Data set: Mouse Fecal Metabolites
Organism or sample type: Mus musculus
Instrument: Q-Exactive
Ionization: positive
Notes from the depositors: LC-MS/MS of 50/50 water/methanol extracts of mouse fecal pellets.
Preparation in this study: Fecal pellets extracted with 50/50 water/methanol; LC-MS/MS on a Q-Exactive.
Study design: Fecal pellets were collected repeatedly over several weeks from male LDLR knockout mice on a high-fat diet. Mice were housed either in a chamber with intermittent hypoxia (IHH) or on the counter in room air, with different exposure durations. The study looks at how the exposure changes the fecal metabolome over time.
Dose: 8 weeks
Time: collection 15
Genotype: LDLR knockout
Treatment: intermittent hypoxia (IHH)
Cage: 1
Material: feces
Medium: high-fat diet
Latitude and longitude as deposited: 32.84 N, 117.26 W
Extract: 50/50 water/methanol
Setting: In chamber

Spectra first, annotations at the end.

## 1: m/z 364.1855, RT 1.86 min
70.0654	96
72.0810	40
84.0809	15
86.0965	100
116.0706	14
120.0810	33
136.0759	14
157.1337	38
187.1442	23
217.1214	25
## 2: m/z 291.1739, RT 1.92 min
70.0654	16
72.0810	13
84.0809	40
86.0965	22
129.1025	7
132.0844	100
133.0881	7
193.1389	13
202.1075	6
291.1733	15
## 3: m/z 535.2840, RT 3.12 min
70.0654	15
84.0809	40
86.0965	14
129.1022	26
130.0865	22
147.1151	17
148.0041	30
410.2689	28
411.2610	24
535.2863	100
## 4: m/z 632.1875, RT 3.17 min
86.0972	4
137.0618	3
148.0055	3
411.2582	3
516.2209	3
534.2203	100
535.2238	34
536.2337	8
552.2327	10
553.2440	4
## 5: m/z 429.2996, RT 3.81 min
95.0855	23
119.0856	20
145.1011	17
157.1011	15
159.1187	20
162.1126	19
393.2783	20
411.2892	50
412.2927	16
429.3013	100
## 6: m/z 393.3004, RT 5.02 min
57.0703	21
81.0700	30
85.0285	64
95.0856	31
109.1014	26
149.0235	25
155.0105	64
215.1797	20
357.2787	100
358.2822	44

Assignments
1 (364.1855): Composition C16H27N3NaO5+; not identified further. This ion alone may not settle the call.
2 (291.1739): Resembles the [M+H]+ spectrum of Met-Leu (CSCCC(N)C(=O)NC(CC(C)C)C(=O)O, m/z 263.1424); the precursor differs by +C2H4. Formula C13H26N2O3S, [M+H]+. The formula is firmer than the structure.
3 (535.2840): Composition C28H43N2O6S+; not identified further. This ion alone may not settle the call.
4 (632.1875): Not annotated.
5 (429.2996): Fragment formulas: 411.2892 C27H39O3+, 393.2783 C27H37O2+, 119.0856 C9H11+, 95.0855 C7H11+. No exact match. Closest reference: Gitoxigenin, CC12CCC(O)CC1CCC1C2CCC2(C)C(C3=CC(=O)OC3)C(O)CC12O ([M+H-H2O]+ 373.2373), shifted by +56.0626 (+C4H8). That gives C27H41O4+. The scaffold is a hypothesis.
6 (393.3004): Composition C24H41O4+; not identified further. Likely class: Steroids and steroid derivatives.
